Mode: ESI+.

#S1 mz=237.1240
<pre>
84.045 208 <C4H6NO+>
91.054 999 <C7H7+>
108.081 386 <C7H10N+>
130.050 63 <C5H8NO3+>
160.069 24
172.943 40
191.117 71 <C11H15N2O+>
220.097 300 <C12H14NO3+>
237.124 92 <C12H17N2O3+ (precursor)>
</pre>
Ion C12H17N2O3+, likely [M+H]+ of C12H16N2O3; structure open. Likely class: Carboxylic acids and derivatives. (p = 0.99). RT = 1.1 min.
Ranked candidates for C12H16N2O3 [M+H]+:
  2-amino-5-(benzylamino)-5-oxopentanoic acid, NC(CCC(=O)NCc1ccccc1)C(=O)O (in silico): 22%
  none of these: 78%

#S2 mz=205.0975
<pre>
118.065 109 <C8H8N+>
132.081 47 <C9H10N+>
144.081 143 <C10H10N+>
146.060 846 <C9H8NO+>
159.092 87 <C10H11N2+>
170.060 45 <C11H8NO+>
188.071 999 <C11H10NO2+>
</pre>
C11H12N2O2, seen as [M+H]+. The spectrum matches Tryptophan, NC(Cc1c[nH]c2ccccc12)C(=O)O (MSI level 2). Could also be O=C(O)CNCc1c[nH]c2ccccc12. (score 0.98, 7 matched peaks). RT = 1.2 min

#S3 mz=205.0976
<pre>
118.065 103 <C8H8N+>
132.081 46 <C9H10N+>
144.081 125 <C10H10N+>
146.060 854 <C9H8NO+>
159.092 86 <C10H11N2+>
170.060 49 <C11H8NO+>
188.071 999 <C11H10NO2+>
</pre>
C11H12N2O2, seen as [M+H]+. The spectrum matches Tryptophan, NC(Cc1c[nH]c2ccccc12)C(=O)O (MSI level 2). The isomer O=C(O)CNCc1c[nH]c2ccccc12 fits about as well. (Indoles and derivatives). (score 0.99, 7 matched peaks). RT = 1.3 min

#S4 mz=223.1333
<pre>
83.049 114 <C5H7O+>
91.054 108 <C7H7+>
93.070 702 <C7H9+>
95.049 119 <C6H7O+>
107.085 92 <C8H11+>
121.065 999 <C8H9O+>
121.101 117 <C9H13+>
127.075 128 <C7H11O2+>
149.097 199 <C10H13O+>
159.117 148 <C12H15+>
177.128 95 <C12H17O+>
187.112 136 <C13H15O+>
205.123 121 <C13H17O2+>
223.133 185 <C13H19O3+ (precursor)>
</pre>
The ion is C13H19O3+. (p = 1.00). RT = 1.4 min

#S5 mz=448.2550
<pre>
93.070 195 <C7H9+>
95.023 53
121.065 999 <C8H9O+>
155.107 99 <C9H15O2+>
159.117 73 <C12H15+>
205.122 976 <C13H17O2+>
223.133 491 <C13H19O3+>
426.494 51
</pre>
Tentative composition C21H38NO9+. (p = 0.60). RT = 1.4 min

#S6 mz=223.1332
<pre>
83.049 176 <C5H7O+>
91.054 155 <C7H7+>
93.070 721 <C7H9+>
95.049 83 <C6H7O+>
105.070 70 <C8H9+>
107.086 90 <C8H11+>
121.065 999 <C8H9O+>
121.101 68 <C9H13+>
127.075 149 <C7H11O2+>
149.096 146
159.117 149 <C12H15+>
187.112 101 <C13H15O+>
205.123 128 <C13H17O2+>
223.132 172 <C13H19O3+ (precursor)>
</pre>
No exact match. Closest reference: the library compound, CC(=O)CCCCC(=O)CCCCC(=O)O ([M+H-H2O]+ 211.1329), shifted by +12.0000 (+C). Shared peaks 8, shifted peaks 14. That gives C13H19O3+. The scaffold is a hypothesis. RT = 1.5 min

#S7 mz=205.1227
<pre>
91.054 61 <C7H7+>
93.070 403 <C7H9+>
121.065 999 <C8H9O+>
146.060 33
159.117 46 <C12H15+>
163.111 33
188.071 34
205.122 178 <C13H17O2+ (precursor)>
</pre>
The ion is C13H17O2+. (p = 1.00). RT = 1.5 min

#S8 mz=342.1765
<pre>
81.070 35
85.029 64 <C4H5O2+>
99.080 161 <C6H11O+>
109.065 100 <C7H9O+>
117.091 999 <C6H13O2+>
127.075 401 <C7H11O2+>
163.097 149 <C7H15O4+>
195.113 22
</pre>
Ion C13H28NO9+, likely [M+NH4]+ of C13H24O9; structure open. Likely class: Fatty Acyls. (p = 0.99). RT = 1.6 min

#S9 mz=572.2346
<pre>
85.028 48 <C4H5O2+>
137.060 999 <C8H9O2+>
191.071 69 <C11H11O3+>
203.070 43 <C12H11O3+>
265.086 59 <C17H13O3+>
277.086 67 <C18H13O3+>
285.112 28
297.112 49 <C18H17O4+>
309.112 133 <C19H17O4+>
315.123 25
327.122 88
345.133 290 <C19H21O6+>
</pre>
Ion C26H38NO13+, likely [M+NH4]+ of C26H34O13; structure open. (p = 1.00). RT = 1.7 min.
Ranked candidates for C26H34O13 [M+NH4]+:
  COc1cc(C2OCC(O)(Cc3ccc(OC4OC(CO)C(O)C(O)C4O)c(OC)c3)C2(O)CO)ccc1O: 6%
  COc1cc(CC2(O)COC(c3ccc(OC4OC(CO)C(O)C(O)C4O)c(OC)c3)C2(O)CO)ccc1O: 4%
  none of these: 90%

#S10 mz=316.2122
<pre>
81.070 59 <C6H9+>
84.081 37
102.091 999 <C5H12NO+>
115.039 46 <C5H7O3+>
123.117 245 <C9H15+>
128.107 36
316.212 516 <C16H30NO5+ (precursor)>
</pre>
Ion C16H30NO5+, likely [M+H]+ of C16H29NO5; structure open. Likely class: Fatty Acyls. (p = 0.91). RT = 1.7 min.
Ranked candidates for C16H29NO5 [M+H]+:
  COC(=O)CCC(=O)OCCN1C(C)(C)CC(O)CC1(C)C: 11%
  CC1(C)CC(OC(=O)CCCC(=O)O)CC(C)(C)N1CCO (in silico): 3%
  COC(=O)CCC(=O)OC1CC(C)(C)N(CCO)C(C)(C)C1 (in silico): 3%
  none of these: 83%

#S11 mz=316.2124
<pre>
81.070 63 <C6H9+>
84.081 46 <C5H10N+>
102.091 999 <C5H12NO+>
115.039 44 <C5H7O3+>
123.117 200 <C9H15+>
128.107 35
316.212 485 <C16H30NO5+ (precursor)>
</pre>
Ion C16H30NO5+, likely [M+H]+ of C16H29NO5; structure open. Likely class: Fatty Acyls. (p = 0.91). RT = 1.8 min.
Ranked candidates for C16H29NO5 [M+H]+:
  COC(=O)CCC(=O)OCCN1C(C)(C)CC(O)CC1(C)C: 11%
  CC1(C)CC(OC(=O)CCCC(=O)O)CC(C)(C)N1CCO (in silico): 3%
  COC(=O)CCC(=O)OC1CC(C)(C)N(CCO)C(C)(C)C1 (in silico): 3%
  none of these: 83%

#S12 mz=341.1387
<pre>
137.060 999 <C8H9O2+>
187.075 674 <C12H11O2+>
189.091 311 <C12H13O2+>
217.086 371 <C13H13O3+>
231.080 154
248.083 136 <C17H12O2+•>
263.107 277 <C18H15O2+>
270.089 252 <C16H14O4+•>
276.077 136 <C18H12O3+•>
279.101 260 <C18H15O3+>
291.101 483 <C19H15O3+>
296.104 173 <C18H16O4+•>
311.127 270 <C19H19O4+>
323.127 497 <C20H19O4+>
</pre>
The ion is C20H21O5+. (p = 1.00). RT = 1.9 min

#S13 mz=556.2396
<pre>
137.060 999 <C8H9O2+>
175.075 917 <C11H11O2+>
187.075 412 <C12H11O2+>
189.091 217 <C12H13O2+>
205.086 145 <C12H13O3+>
217.086 156 <C13H13O3+>
235.096 144
263.105 50
270.089 66
271.096 58 <C16H15O4+>
291.101 142 <C19H15O3+>
311.129 206
323.128 335
341.139 234
</pre>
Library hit: COc1cc(C(O)C2COC(c3ccc(OC4OC(CO)C(O)C(O)C4O)c(OC)c3)C2CO)ccc1O; C26H34O12; [M+NH4]+. Isomers are not excluded. Compound class: Lignans, neolignans and related compounds > Lignan glycosides. RT = 1.9 min

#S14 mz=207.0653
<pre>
77.039 22
91.054 273 <C7H7+>
95.086 90
119.049 567 <C8H7O+>
123.081 69 <C8H11O+>
147.044 524 <C9H7O2+>
147.117 22
149.023 24
149.096 32
161.096 23
175.039 999 <C10H7O3+>
189.127 20
192.041 190 <C10H8O4+•>
207.065 433 <C11H11O4+ (precursor)>
</pre>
The ion is C11H11O4+. Likely class: Cinnamic acids and derivatives. (p = 1.00). RT = 2.0 min

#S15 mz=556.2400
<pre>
131.050 384
137.060 999 <C8H9O2+>
151.075 68
161.060 259
163.075 263 <C10H11O2+>
175.075 758 <C11H11O2+>
187.076 372 <C12H11O2+>
189.091 330 <C12H13O2+>
217.086 69 <C13H13O3+>
279.103 80 <C18H15O3+>
291.102 186 <C19H15O3+>
311.127 145
323.128 200
341.139 187
</pre>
Level 3: C26H34O12 | [M+NH4]+ | COc1cc(C(O)C2COC(c3ccc(OC4OC(CO)C(O)C(O)C4O)c(OC)c3)C2CO)ccc1O or isomer Ambiguous: olivil 4-O-glucopyranoside (COc1cc(CC2(O)COC(c3ccc(OC4OC(CO)C(O)C(O)C4O)c(OC)c3)C2CO)ccc1O) fits too. Compound class: Lignans, neolignans and related compounds > Lignan glycosides. RT = 2.0 min

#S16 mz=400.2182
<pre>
85.029 999 <C4H5O2+>
91.039 48 <C3H7O3+>
97.029 596 <C5H5O2+>
110.859 57
115.039 295 <C5H7O3+>
127.039 424 <C6H7O3+>
133.049 349 <C5H9O4+>
145.050 925 <C6H9O4+>
163.061 189 <C6H11O5+>
218.858 44
385.725 46
</pre>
Ion C16H34NO10+, likely [M+NH4]+ of C16H30O10; structure open. Likely class: Fatty Acyls. (p = 0.99). RT = 2.0 min.
Ranked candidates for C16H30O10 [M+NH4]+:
  CC(C)CCOC1OC(COC2OCC(O)C(O)C2O)C(O)C(O)C1O: 13%
  CCCCCOC1OC(COC2OCC(O)C(O)C2O)C(O)C(O)C1O (in silico): 7%
  none of these: 80%

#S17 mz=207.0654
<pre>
91.054 384 <C7H7+>
119.049 782 <C8H7O+>
147.044 679 <C9H7O2+>
149.096 32
175.039 999 <C10H7O3+>
179.070 33
192.042 53
207.065 357 <C11H11O4+ (precursor)>
</pre>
The ion is C11H11O4+. Likely class: Cinnamic acids and derivatives. (p = 1.00). RT = 2.1 min

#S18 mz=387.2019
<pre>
85.029 172 <C4H5O2+>
97.028 51 <C5H5O2+>
115.075 49 <C6H11O2+>
127.039 55 <C6H7O3+>
137.096 58 <C9H13O+>
147.117 76 <C11H15+>
149.096 44 <C10H13O+>
165.127 57 <C11H17O+>
175.039 148 <C10H7O3+>
189.128 72 <C13H17O+>
207.065 239 <C11H11O4+>
207.138 78 <C13H19O2+>
225.149 999 <C13H21O3+>
387.200 89 <C19H31O8+ (precursor)>
</pre>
Ion C19H31O8+, likely [M+H]+ of C19H30O8; structure open. (p = 0.98). RT = 2.1 min.
Ranked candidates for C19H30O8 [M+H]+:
  CC1=CC(=O)CC(C)(C)C1=CC(O)C(C)OC1OC(CO)C(O)C(O)C1O: 10%
  none of these: 90%

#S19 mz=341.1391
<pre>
137.060 999 <C8H9O2+>
161.061 286 <C10H9O2+>
175.076 165 <C11H11O2+>
177.054 61 <C10H9O3+>
187.075 459 <C12H11O2+>
189.091 213 <C12H13O2+>
217.086 216 <C13H13O3+>
251.107 163 <C17H15O2+>
271.096 62 <C16H15O4+>
279.102 242 <C18H15O3+>
291.101 297 <C19H15O3+>
296.105 84
311.129 245 <C19H19O4+>
323.128 218 <C20H19O4+>
</pre>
The ion is C20H21O5+. (p = 1.00). RT = 2.2 min

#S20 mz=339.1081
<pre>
81.034 70 <C5H5O+>
109.028 20
117.034 48 <C8H5O+>
145.028 326 <C9H5O2+>
177.055 999 <C10H9O3+>
321.097 108 <C16H17O7+>
</pre>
The ion is C16H19O8+. Likely class: Cinnamic acids and derivatives. (p = 1.00). RT = 2.2 min

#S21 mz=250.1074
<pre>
84.081 178 <C5H10N+>
121.028 999 <C7H5O2+>
130.086 579 <C6H12NO2+>
250.107 34 <C13H16NO4+ (precursor)>
</pre>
Ion C13H16NO4+, likely [M+H]+ of C13H15NO4; structure open. (p = 0.98). RT = 2.2 min.
Ranked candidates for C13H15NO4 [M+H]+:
  1-(4-hydroxybenzoyl)piperidine-2-carboxylic acid, O=C(O)C1CCCCN1C(=O)c1ccc(O)cc1: 12%
  1-(4-hydroxybenzoyl)-2-methylpyrrolidine-2-carboxylic acid, CC1(C(=O)O)CCCN1C(=O)c1ccc(O)cc1: 5%
  none of these: 83%

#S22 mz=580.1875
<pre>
145.028 183 <C9H5O2+>
163.039 169 <C9H7O3+>
177.055 999 <C10H9O3+>
195.065 25
321.097 61 <C16H17O7+>
339.109 54 <C16H19O8+>
</pre>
Ion C23H34NO16+, likely [M+NH4]+ of C23H30O16; structure open. This ion alone may not settle the call. (p = 0.79). RT = 2.3 min

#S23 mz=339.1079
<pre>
81.034 71 <C5H5O+>
109.028 52 <C6H5O2+>
117.033 34
145.029 349 <C9H5O2+>
177.055 999 <C10H9O3+>
321.096 128 <C16H17O7+>
</pre>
The ion is C16H19O8+. Likely class: Cinnamic acids and derivatives. (p = 1.00). RT = 2.3 min

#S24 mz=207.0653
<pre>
91.054 342 <C7H7+>
119.049 701 <C8H7O+>
129.034 26
133.101 30
147.044 706 <C9H7O2+>
161.097 32
175.039 999 <C10H7O3+>
179.070 31
189.127 40
207.066 399 <C11H11O4+ (precursor)>
</pre>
The ion is C11H11O4+. Likely class: Cinnamic acids and derivatives. (p = 1.00). RT = 2.4 min

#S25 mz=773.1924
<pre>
135.044 48 <C8H7O2+>
145.029 74 <C9H5O2+>
163.039 999 <C9H7O3+>
299.055 380 <C16H11O6+>
325.073 57
329.065 689 <C17H13O7+>
339.086 60 <C19H15O6+>
353.066 271 <C19H13O7+>
377.065 47 <C21H13O7+>
383.076 180 <C20H15O8+>
395.075 123 <C21H15O8+>
413.088 96 <C21H17O9+>
431.098 173 <C21H19O10+>
449.106 164
</pre>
Ion C36H37O19+, likely [M+H]+ of C36H36O19; structure open. (p = 1.00). RT = 2.4 min.
Ranked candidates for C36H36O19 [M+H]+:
  O=C(C=Cc1ccc(O)c(O)c1)OCC1OC(OC2C(c3c(O)cc4oc(-c5ccc(O)c(O)c5)cc(=O)c4c3O)OC(CO)C(O)C2O)C(O)C(O)C1O (in silico): 14%
  O=C(C=Cc1ccc(O)c(O)c1)OCC1OC(Oc2cc3oc(-c4ccc(O)c(O)c4)cc(=O)c3c(O)c2C2OC(CO)C(O)C(O)C2O)C(O)C(O)C1O (in silico): 6%
  none of these: 80%

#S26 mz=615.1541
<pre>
79.869 48
183.930 57
224.060 51 <C10H9FN2O3+•>
409.110 247
442.008 54
555.141 70 <C30H23N2O9+>
590.225 65
597.140 300 <C31H22FN4O8+>
615.154 999 <C31H24FN4O9+ (precursor)>
</pre>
Formula only (level 4): C31H23FN4O9, [M+H]+. RT = 2.4 min

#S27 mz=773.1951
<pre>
135.044 32
145.029 34
163.039 999 <C9H7O3+>
299.055 370 <C16H11O6+>
307.080 37
325.069 43
329.066 651 <C17H13O7+>
353.066 255 <C19H13O7+>
377.066 41 <C21H13O7+>
383.077 132 <C20H15O8+>
395.077 125 <C21H15O8+>
413.085 106 <C21H17O9+>
431.097 137 <C21H19O10+>
449.109 206 <C21H21O11+>
</pre>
Ion C36H37O19+, likely [M+H]+ of C36H36O19; structure open. (p = 1.00). RT = 2.4 min.
Ranked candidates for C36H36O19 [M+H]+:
  O=C(C=Cc1ccc(O)c(O)c1)OCC1OC(OC2C(c3c(O)cc4oc(-c5ccc(O)c(O)c5)cc(=O)c4c3O)OC(CO)C(O)C2O)C(O)C(O)C1O (in silico): 14%
  O=C(C=Cc1ccc(O)c(O)c1)OCC1OC(Oc2cc3oc(-c4ccc(O)c(O)c4)cc(=O)c3c(O)c2C2OC(CO)C(O)C(O)C2O)C(O)C(O)C1O (in silico): 6%
  none of these: 80%

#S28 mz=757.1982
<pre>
119.049 67 <C8H7O+>
147.044 999 <C9H7O2+>
287.055 37
291.086 56 <C15H15O6+>
299.055 275 <C16H11O6+>
325.070 42 <C18H13O6+>
329.066 440 <C17H13O7+>
339.086 38
353.066 196 <C19H13O7+>
383.076 92 <C20H15O8+>
395.077 79 <C21H15O8+>
413.086 63 <C21H17O9+>
431.098 100 <C21H19O10+>
449.108 95 <C21H21O11+>
</pre>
[M+H]+ of C36H36O18: Isoorientin 2''-[p-coumaroyl-(->6)-glucoside], O=C(C=Cc1ccc(O)cc1)OCC1OC(OC2C(c3c(O)cc4oc(-c5ccc(O)c(O)c5)cc(=O)c4c3O)OC(CO)C(O)C2O)C(O)C(O)C1O, or an isomer much like it. (p = 0.99). RT = 2.4 min.
Ranked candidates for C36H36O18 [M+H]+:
  Isoorientin 2''-[p-coumaroyl-(->6)-glucoside], O=C(C=Cc1ccc(O)cc1)OCC1OC(OC2C(c3c(O)cc4oc(-c5ccc(O)c(O)c5)cc(=O)c4c3O)OC(CO)C(O)C2O)C(O)C(O)C1O: 10%
  O=C(C=Cc1ccc(O)cc1)OCC1OC(Oc2cc3oc(-c4ccc(O)c(O)c4)cc(=O)c3c(O)c2C2OC(CO)C(O)C(O)C2O)C(O)C(O)C1O (in silico): 7%
  none of these: 83%

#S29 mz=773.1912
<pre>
145.028 52 <C9H5O2+>
163.039 999 <C9H7O3+>
299.055 336 <C16H11O6+>
307.082 40 <C15H15O7+>
329.066 454 <C17H13O7+>
353.065 261 <C19H13O7+>
383.079 109
395.076 114 <C21H15O8+>
413.087 115 <C21H17O9+>
431.097 133 <C21H19O10+>
449.111 47
471.717 31
609.277 27
727.668 33
</pre>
Ion C36H37O19+, likely [M+H]+ of C36H36O19; structure open. Likely class: Flavonoids. (p = 0.99). RT = 2.5 min.
Ranked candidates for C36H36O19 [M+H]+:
  O=C(C=Cc1ccc(O)c(O)c1)OCC1OC(OC2C(c3c(O)cc4oc(-c5ccc(O)c(O)c5)cc(=O)c4c3O)OC(CO)C(O)C2O)C(O)C(O)C1O (in silico): 14%
  O=C(C=Cc1ccc(O)c(O)c1)OCC1OC(Oc2cc3oc(-c4ccc(O)c(O)c4)cc(=O)c3c(O)c2C2OC(CO)C(O)C(O)C2O)C(O)C(O)C1O (in silico): 6%
  none of these: 80%

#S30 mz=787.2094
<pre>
145.029 134 <C9H5O2+>
163.039 999 <C9H7O3+>
177.054 200 <C10H9O3+>
299.055 67 <C16H11O6+>
307.080 66
313.071 287 <C17H13O6+>
329.066 101 <C17H13O7+>
343.082 539 <C18H15O7+>
367.081 213 <C20H15O7+>
397.093 114 <C21H17O8+>
409.093 92 <C22H17O8+>
427.103 96 <C22H19O9+>
445.114 144 <C22H21O10+>
463.122 110 <C22H23O11+>
</pre>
Ion C37H39O19+, likely [M+H]+ of C37H38O19; structure open. Likely class: Flavonoids. (p = 0.99). RT = 2.5 min.
Ranked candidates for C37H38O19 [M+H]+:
  COc1cc(-c2cc(=O)c3c(O)c(C4OC(CO)C(O)C(O)C4OC4OC(COC(=O)C=Cc5ccc(O)c(O)c5)C(O)C(O)C4O)c(O)cc3o2)ccc1O (in silico): 9%
  COc1cc2oc(-c3ccc(O)c(O)c3)cc(=O)c2c(O)c1C1OC(CO)C(O)C(O)C1OC1OC(COC(=O)C=Cc2ccc(O)c(O)c2)C(O)C(O)C1O (in silico): 6%
  none of these: 85%

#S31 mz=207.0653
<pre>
91.054 385 <C7H7+>
119.049 713 <C8H7O+>
119.085 28
147.044 649 <C9H7O2+>
175.039 999 <C10H7O3+>
179.070 57 <C10H11O3+>
192.042 32
207.065 294 <C11H11O4+ (precursor)>
</pre>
The ion is C11H11O4+. Likely class: Cinnamic acids and derivatives. May be an in-source fragment. (p = 1.00). RT = 2.6 min

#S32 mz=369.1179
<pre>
81.034 93 <C5H5O+>
85.028 42 <C4H5O2+>
91.054 27
109.028 46 <C6H5O2+>
119.049 178 <C8H7O+>
147.044 212 <C9H7O2+>
175.039 622 <C10H7O3+>
207.065 999 <C11H11O4+>
211.104 21
351.108 129 <C17H19O8+>
</pre>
The ion is C17H21O9+. Likely class: Cinnamic acids and derivatives. (p = 1.00). RT = 2.6 min

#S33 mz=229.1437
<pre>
81.070 51 <C6H9+>
83.086 44 <C6H11+>
91.054 39
93.070 21
95.085 65 <C7H11+>
103.039 37
109.101 999 <C8H13+>
111.080 36
119.086 82 <C9H11+>
137.096 41 <C9H13O+>
155.107 107 <C9H15O2+>
173.117 265 <C9H17O3+>
229.144 413 <C12H21O4+ (precursor)>
</pre>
Ion C12H21O4+, likely [M+H]+ of C12H20O4; structure open. (p = 0.92). RT = 2.6 min

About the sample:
Species: Cucumis melo
MS platform: Q Exactive
Treatment: Bacillus FZB42
Material: leaf 2
Study: bacterized plants
Keywords: Bacterized plants
Repository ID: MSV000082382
